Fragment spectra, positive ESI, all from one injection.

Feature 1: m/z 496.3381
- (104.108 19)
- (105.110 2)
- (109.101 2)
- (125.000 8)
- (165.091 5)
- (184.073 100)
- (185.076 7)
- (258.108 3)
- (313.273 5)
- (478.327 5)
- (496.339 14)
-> Lipid: LPC 16:0 (C24H50NO7P, [M+H]+). Retention 8.7 min.
Fragment ions: 125.000: C2H6O4P+ | 165.091: C10H13O2+ | 184.073: C5H15NO4P+ | 313.273: C19H37O3+ | 478.327: C24H49NO6P+ | 496.339: C24H51NO7P+ (precursor)

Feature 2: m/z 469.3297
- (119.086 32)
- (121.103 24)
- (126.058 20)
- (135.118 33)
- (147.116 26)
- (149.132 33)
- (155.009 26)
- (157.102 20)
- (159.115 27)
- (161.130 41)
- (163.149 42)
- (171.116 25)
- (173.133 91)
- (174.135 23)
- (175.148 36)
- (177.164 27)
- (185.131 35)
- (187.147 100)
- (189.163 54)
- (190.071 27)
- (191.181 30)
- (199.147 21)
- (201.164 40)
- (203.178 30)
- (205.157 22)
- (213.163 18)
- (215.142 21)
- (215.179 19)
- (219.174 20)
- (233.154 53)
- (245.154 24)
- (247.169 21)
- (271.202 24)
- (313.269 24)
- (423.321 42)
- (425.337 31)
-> Ion formula C30H45O4+; adduct and structure open. Likely class: Prenol lipids. Retention 8.8 min.
Fragment ions: 119.086: C9H11+ | 147.116: C11H15+ | 149.132: C11H17+ | 157.102: C12H13+ | 171.116: C13H15+ | 173.133: C13H17+ | 175.148: C13H19+ | 177.164: C13H21+ | 187.147: C14H19+ | 189.163: C14H21+ | 199.147: C15H19+ | 201.164: C15H21+ | 213.163: C16H21+ | 215.142: C15H19O+ | 215.179: C16H23+ | 219.174: C15H23O+ | 233.154: C15H21O2+ | 245.154: C16H21O2+ | 247.169: C16H23O2+

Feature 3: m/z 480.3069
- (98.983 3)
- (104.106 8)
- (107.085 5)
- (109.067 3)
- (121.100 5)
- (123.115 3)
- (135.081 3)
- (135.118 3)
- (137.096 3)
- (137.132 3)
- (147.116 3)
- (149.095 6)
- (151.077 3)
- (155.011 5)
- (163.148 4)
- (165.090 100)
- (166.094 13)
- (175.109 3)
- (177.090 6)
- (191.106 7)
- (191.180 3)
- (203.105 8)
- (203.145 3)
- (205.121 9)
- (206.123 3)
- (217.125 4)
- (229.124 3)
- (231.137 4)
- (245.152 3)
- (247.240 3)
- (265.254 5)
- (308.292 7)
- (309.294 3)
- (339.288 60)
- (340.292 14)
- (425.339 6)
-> [M+H]+ of LPE 18:1, C23H46NO7P (rule-based lipid annotation). Retention 8.8 min.
Fragment ions: 107.085: C8H11+ | 121.100: C9H13+ | 149.095: C10H13O+ | 155.011: C3H8O5P+ | 165.090: C10H13O2+ | 177.090: C11H13O2+ | 191.106: C12H15O2+ | 205.121: C13H17O2+ | 339.288: C21H39O3+

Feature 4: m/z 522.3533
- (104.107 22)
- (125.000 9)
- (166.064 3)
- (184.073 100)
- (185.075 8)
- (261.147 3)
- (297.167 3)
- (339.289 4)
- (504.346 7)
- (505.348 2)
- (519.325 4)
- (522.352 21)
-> Level 3: LPC 18:1 | C26H52NO7P | [M+H]+. Retention 8.9 min.
Fragment ions: 104.107: C5H14NO+ | 125.000: C2H6O4P+ | 184.073: C5H15NO4P+ | 339.289: C21H39O3+ | 504.346: C26H51NO6P+ | 522.352: C26H53NO7P+ (precursor)

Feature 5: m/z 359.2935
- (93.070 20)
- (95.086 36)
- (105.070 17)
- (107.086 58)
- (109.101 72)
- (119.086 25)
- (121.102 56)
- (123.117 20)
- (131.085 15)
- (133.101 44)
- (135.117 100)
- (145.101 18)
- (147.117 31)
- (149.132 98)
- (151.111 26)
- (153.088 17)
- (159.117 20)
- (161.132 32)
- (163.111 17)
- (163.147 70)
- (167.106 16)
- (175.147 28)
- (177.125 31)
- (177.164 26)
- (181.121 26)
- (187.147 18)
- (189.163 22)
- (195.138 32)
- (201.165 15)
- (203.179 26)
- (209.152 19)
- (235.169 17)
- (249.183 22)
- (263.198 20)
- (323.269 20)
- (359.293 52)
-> Ion formula C24H39O2+; adduct and structure open. Likely class: Steroids and steroid derivatives. Retention 8.9 min.
Fragment ions: 93.070: C7H9+ | 105.070: C8H9+ | 107.086: C8H11+ | 109.101: C8H13+ | 119.086: C9H11+ | 121.102: C9H13+ | 123.117: C9H15+ | 131.085: C10H11+ | 133.101: C10H13+ | 135.117: C10H15+ | 145.101: C11H13+ | 147.117: C11H15+ | 149.132: C11H17+ | 151.111: C10H15O+ | 159.117: C12H15+ | 161.132: C12H17+ | 167.106: C10H15O2+ | 175.147: C13H19+ | 177.164: C13H21+ | 181.121: C11H17O2+ | 187.147: C14H19+ | 189.163: C14H21+ | 195.138: C12H19O2+ | 203.179: C15H23+ | 235.169: C15H23O2+ | 359.293: C24H39O2+ (precursor)

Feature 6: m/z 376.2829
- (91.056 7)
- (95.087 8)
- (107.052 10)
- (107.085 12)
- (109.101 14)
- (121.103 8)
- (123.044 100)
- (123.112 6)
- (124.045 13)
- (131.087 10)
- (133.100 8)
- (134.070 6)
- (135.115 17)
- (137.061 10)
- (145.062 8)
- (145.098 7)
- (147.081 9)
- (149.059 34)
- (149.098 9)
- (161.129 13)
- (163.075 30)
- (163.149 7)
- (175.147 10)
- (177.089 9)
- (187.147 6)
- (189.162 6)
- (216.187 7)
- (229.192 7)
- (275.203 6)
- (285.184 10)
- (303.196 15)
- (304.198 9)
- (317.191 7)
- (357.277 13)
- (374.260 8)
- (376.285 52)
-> Ion formula C23H38NO3+; adduct and structure open. Retention 9.0 min.
Fragment ions: 107.085: C8H11+ | 109.101: C8H13+ | 123.044: C7H7O2+ | 149.059: C9H9O2+ | 163.075: C10H11O2+ | 163.149: C12H19+ | 303.196: C19H27O3+ | 376.285: C23H38NO3+ (precursor)

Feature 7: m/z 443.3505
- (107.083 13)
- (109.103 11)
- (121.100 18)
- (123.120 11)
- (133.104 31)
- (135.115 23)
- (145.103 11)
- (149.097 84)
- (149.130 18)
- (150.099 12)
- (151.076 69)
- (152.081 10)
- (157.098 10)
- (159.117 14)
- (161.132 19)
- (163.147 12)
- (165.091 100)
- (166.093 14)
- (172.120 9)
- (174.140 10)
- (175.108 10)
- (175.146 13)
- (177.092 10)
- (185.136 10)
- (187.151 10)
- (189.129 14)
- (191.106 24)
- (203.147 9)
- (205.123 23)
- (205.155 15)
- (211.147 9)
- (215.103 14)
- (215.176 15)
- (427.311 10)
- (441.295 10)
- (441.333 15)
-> Ion formula C29H47O3+; adduct and structure open. Retention 9.1 min.
Fragment ions: 149.097: C10H13O+ | 151.076: C9H11O2+ | 159.117: C12H15+ | 161.132: C12H17+ | 165.091: C10H13O2+ | 191.106: C12H15O2+ | 205.123: C13H17O2+ | 211.147: C16H19+
Possible structures for C29H46O3 [M+H]+ (probability): CC(C)=CCCC(C)=CCCC(C)=CCCC(C)(O)CCc1c(C)c(O)c(C)c(C)c1O: 10% | other: 90%

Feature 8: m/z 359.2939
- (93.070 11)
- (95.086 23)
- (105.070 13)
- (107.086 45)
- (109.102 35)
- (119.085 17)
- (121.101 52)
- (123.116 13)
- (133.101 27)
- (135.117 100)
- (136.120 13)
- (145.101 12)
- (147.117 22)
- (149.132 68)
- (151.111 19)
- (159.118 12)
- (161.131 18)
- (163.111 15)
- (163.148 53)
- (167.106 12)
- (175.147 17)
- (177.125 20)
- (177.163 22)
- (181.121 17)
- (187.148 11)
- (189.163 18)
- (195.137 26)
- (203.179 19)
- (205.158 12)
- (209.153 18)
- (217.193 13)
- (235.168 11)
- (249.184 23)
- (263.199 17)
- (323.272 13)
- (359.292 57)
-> Ion formula C24H39O2+; adduct and structure open. Likely class: Steroids and steroid derivatives. Possibly formed in the source. Retention 9.2 min.
Fragment ions: 93.070: C7H9+ | 95.086: C7H11+ | 105.070: C8H9+ | 107.086: C8H11+ | 109.102: C8H13+ | 119.085: C9H11+ | 121.101: C9H13+ | 123.116: C9H15+ | 133.101: C10H13+ | 135.117: C10H15+ | 145.101: C11H13+ | 147.117: C11H15+ | 149.132: C11H17+ | 151.111: C10H15O+ | 163.111: C11H15O+ | 163.148: C12H19+ | 167.106: C10H15O2+ | 175.147: C13H19+ | 177.163: C13H21+ | 181.121: C11H17O2+ | 187.148: C14H19+ | 189.163: C14H21+ | 195.137: C12H19O2+ | 203.179: C15H23+ | 205.158: C14H21O+ | 209.153: C13H21O2+ | 235.168: C15H23O2+ | 249.184: C16H25O2+ | 263.199: C17H27O2+ | 323.272: C24H35+ | 359.292: C24H39O2+ (precursor)

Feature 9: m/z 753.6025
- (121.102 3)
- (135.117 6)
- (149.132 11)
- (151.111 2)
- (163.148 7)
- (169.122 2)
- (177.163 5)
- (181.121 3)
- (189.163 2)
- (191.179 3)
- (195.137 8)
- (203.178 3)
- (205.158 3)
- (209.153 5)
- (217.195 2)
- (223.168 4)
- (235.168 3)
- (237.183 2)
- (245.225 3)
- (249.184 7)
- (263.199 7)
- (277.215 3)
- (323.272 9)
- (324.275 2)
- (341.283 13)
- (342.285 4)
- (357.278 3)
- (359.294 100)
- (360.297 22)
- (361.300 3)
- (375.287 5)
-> Ion formula C48H81O6+; adduct and structure open. Likely class: Steroids and steroid derivatives. Retention 9.2 min.
Fragment ions: 135.117: C10H15+ | 149.132: C11H17+ | 163.148: C12H19+ | 177.163: C13H21+ | 195.137: C12H19O2+ | 209.153: C13H21O2+ | 249.184: C16H25O2+ | 263.199: C17H27O2+ | 323.272: C24H35+ | 341.283: C24H37O+ | 359.294: C24H39O2+ | 375.287: C24H39O3+

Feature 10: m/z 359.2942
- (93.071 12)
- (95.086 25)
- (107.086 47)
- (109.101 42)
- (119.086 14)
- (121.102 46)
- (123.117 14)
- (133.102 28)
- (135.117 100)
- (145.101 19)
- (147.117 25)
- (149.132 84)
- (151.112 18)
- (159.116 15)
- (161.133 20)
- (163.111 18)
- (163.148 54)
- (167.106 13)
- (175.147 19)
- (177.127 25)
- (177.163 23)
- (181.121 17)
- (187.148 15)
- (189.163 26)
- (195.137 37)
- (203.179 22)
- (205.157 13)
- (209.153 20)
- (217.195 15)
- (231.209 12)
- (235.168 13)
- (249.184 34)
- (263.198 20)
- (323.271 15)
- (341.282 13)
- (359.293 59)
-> Ion formula C24H39O2+; adduct and structure open. Likely class: Steroids and steroid derivatives. Possibly formed in the source. Retention 9.2 min.
Fragment ions: 95.086: C7H11+ | 107.086: C8H11+ | 109.101: C8H13+ | 119.086: C9H11+ | 121.102: C9H13+ | 123.117: C9H15+ | 133.102: C10H13+ | 135.117: C10H15+ | 145.101: C11H13+ | 147.117: C11H15+ | 149.132: C11H17+ | 151.112: C10H15O+ | 159.116: C12H15+ | 161.133: C12H17+ | 163.111: C11H15O+ | 163.148: C12H19+ | 167.106: C10H15O2+ | 175.147: C13H19+ | 177.127: C12H17O+ | 177.163: C13H21+ | 181.121: C11H17O2+ | 187.148: C14H19+ | 189.163: C14H21+ | 195.137: C12H19O2+ | 203.179: C15H23+ | 205.157: C14H21O+ | 209.153: C13H21O2+ | 217.195: C16H25+ | 231.209: C17H27+ | 235.168: C15H23O2+ | 249.184: C16H25O2+ | 341.282: C24H37O+ | 359.293: C24H39O2+ (precursor)

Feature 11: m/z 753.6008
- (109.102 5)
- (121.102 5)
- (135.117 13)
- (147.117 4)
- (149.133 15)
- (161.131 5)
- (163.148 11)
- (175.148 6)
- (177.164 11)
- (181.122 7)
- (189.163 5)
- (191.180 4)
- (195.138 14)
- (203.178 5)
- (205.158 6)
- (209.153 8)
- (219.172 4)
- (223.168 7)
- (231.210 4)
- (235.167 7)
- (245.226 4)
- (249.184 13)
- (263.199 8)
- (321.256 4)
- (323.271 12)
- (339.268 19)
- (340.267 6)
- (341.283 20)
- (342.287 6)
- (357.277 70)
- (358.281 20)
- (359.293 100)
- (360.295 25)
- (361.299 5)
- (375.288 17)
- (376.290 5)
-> Ion formula C48H81O6+; adduct and structure open. Likely class: Steroids and steroid derivatives. Retention 9.3 min.
Fragment ions: 109.102: C8H13+ | 121.102: C9H13+ | 135.117: C10H15+ | 147.117: C11H15+ | 149.133: C11H17+ | 163.148: C12H19+ | 175.148: C13H19+ | 177.164: C13H21+ | 181.122: C11H17O2+ | 189.163: C14H21+ | 191.180: C14H23+ | 195.138: C12H19O2+ | 203.178: C15H23+ | 205.158: C14H21O+ | 209.153: C13H21O2+ | 223.168: C14H23O2+ | 245.226: C18H29+ | 249.184: C16H25O2+ | 263.199: C17H27O2+ | 321.256: C24H33+ | 323.271: C24H35+ | 339.268: C24H35O+ | 341.283: C24H37O+ | 357.277: C24H37O2+ | 359.293: C24H39O2+ | 375.288: C24H39O3+

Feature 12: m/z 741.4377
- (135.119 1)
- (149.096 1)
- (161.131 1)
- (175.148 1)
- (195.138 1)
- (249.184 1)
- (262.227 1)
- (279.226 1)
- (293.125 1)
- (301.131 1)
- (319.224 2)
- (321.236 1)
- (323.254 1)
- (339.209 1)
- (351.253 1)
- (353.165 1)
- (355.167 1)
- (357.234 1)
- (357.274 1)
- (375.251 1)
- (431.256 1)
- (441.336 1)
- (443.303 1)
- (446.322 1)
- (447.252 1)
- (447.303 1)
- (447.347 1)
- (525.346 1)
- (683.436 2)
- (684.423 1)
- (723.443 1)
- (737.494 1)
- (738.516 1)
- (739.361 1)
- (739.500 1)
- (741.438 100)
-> Unassigned. Retention 9.4 min.

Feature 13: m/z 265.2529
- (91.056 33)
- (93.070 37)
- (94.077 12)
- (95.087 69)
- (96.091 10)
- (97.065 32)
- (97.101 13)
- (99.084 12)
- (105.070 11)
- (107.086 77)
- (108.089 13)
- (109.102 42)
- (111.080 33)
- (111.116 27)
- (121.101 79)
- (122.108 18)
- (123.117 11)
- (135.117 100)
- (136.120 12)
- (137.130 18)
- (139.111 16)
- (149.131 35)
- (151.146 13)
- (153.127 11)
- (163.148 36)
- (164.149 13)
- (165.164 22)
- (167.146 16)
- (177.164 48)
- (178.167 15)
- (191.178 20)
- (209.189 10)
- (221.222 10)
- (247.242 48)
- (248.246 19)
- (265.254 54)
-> Ion formula C18H33O+; adduct and structure open. Retention 9.6 min.
Fragment ions: 93.070: C7H9+ | 97.065: C6H9O+ | 97.101: C7H13+ | 105.070: C8H9+ | 107.086: C8H11+ | 109.102: C8H13+ | 111.080: C7H11O+ | 111.116: C8H15+ | 121.101: C9H13+ | 123.117: C9H15+ | 135.117: C10H15+ | 139.111: C9H15O+ | 153.127: C10H17O+ | 163.148: C12H19+ | 165.164: C12H21+ | 177.164: C13H21+ | 209.189: C14H25O+ | 247.242: C18H31+ | 265.254: C18H33O+ (precursor)

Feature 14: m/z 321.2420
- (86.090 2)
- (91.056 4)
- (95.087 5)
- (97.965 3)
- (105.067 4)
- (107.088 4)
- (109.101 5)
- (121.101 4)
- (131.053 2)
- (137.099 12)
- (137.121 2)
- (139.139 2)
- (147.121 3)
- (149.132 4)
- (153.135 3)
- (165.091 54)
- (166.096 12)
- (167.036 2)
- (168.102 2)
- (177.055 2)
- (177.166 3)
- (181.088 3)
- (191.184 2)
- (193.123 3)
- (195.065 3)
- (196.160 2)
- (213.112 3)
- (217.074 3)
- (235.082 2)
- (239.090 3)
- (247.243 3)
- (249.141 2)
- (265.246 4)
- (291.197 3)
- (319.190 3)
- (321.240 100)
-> Ion formula C20H33O3+; adduct and structure open. Retention 9.9 min.
Fragment ions: 109.101: C8H13+ | 121.101: C9H13+ | 149.132: C11H17+ | 165.091: C10H13O2+ | 193.123: C12H17O2+ | 247.243: C18H31+ | 321.240: C20H33O3+ (precursor)

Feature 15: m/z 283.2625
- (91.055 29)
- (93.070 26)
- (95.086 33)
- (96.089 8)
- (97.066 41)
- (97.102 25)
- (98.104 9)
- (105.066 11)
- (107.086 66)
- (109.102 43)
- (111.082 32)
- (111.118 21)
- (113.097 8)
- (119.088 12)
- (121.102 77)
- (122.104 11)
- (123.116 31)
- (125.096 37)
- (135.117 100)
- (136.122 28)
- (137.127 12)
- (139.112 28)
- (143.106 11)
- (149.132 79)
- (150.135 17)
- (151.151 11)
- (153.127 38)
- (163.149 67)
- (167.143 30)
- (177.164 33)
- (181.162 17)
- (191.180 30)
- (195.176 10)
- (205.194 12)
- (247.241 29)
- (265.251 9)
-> Likely formula C18H34O2 ([M+H]+, ion C18H35O2+). Retention 10.0 min.
Fragment ions: 91.055: C7H7+ | 93.070: C7H9+ | 95.086: C7H11+ | 97.102: C7H13+ | 107.086: C8H11+ | 121.102: C9H13+ | 123.116: C9H15+ | 125.096: C8H13O+ | 135.117: C10H15+ | 139.112: C9H15O+ | 143.106: C8H15O2+ | 149.132: C11H17+ | 153.127: C10H17O+ | 167.143: C11H19O+ | 205.194: C15H25+ | 247.241: C18H31+ | 265.251: C18H33O+

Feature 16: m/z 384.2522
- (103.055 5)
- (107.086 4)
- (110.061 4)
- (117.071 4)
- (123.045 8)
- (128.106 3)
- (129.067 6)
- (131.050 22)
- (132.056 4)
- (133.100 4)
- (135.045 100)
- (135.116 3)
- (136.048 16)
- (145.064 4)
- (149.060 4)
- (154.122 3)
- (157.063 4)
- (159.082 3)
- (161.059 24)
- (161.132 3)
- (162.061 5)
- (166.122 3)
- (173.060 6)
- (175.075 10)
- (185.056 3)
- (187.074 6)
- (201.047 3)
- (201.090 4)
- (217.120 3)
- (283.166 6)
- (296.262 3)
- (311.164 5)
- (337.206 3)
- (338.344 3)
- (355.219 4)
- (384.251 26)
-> [M+H]+ of C24H33NO3. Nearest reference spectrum guineensine, CC(C)CNC(=O)C=CC=CCCCCCCC=Cc1ccc2c(c1)OCO2; the fit is partial, so an isomer is as likely. Branching and double-bond position are not determined by this spectrum. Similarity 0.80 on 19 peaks. Retention 10.1 min.
Fragment ions: 103.055: C8H7+ | 110.061: C6H8NO+ | 123.045: C7H7O2+ | 131.050: C9H7O+ | 135.045: C8H7O2+ | 145.064: C10H9O+ | 149.060: C9H9O2+ | 161.059: C10H9O2+ | 166.122: C10H16NO+ | 173.060: C11H9O2+ | 175.075: C11H11O2+ | 187.074: C12H11O2+ | 201.090: C13H13O2+ | 384.251: C24H34NO3+ (precursor)

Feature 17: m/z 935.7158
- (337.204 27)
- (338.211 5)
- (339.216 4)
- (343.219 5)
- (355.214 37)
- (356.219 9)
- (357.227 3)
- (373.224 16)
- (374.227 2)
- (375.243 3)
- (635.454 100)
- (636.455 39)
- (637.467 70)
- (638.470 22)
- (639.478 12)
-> No annotation. Retention 10.2 min.

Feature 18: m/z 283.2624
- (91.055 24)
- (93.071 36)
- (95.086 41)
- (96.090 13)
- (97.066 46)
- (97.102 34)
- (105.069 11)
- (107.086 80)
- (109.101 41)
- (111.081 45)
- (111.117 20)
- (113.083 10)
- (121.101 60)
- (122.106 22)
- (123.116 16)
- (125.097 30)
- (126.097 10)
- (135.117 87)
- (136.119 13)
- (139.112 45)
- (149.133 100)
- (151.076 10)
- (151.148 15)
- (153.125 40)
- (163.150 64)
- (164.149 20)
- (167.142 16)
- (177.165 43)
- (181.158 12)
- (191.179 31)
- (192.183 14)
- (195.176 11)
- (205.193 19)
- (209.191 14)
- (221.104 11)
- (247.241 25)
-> Likely formula C18H34O2 ([M+H]+, ion C18H35O2+). Retention 10.3 min.
Fragment ions: 91.055: C7H7+ | 93.071: C7H9+ | 95.086: C7H11+ | 97.102: C7H13+ | 105.069: C8H9+ | 107.086: C8H11+ | 109.101: C8H13+ | 111.081: C7H11O+ | 111.117: C8H15+ | 121.101: C9H13+ | 123.116: C9H15+ | 135.117: C10H15+ | 139.112: C9H15O+ | 149.133: C11H17+ | 151.148: C11H19+ | 167.142: C11H19O+ | 181.158: C12H21O+ | 247.241: C18H31+

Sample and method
Species: Homo sapiens
Mass spectrometer: maXis
Material: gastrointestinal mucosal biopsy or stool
Method: aqueous extract, maXis
Data set: Human dataset
Accession: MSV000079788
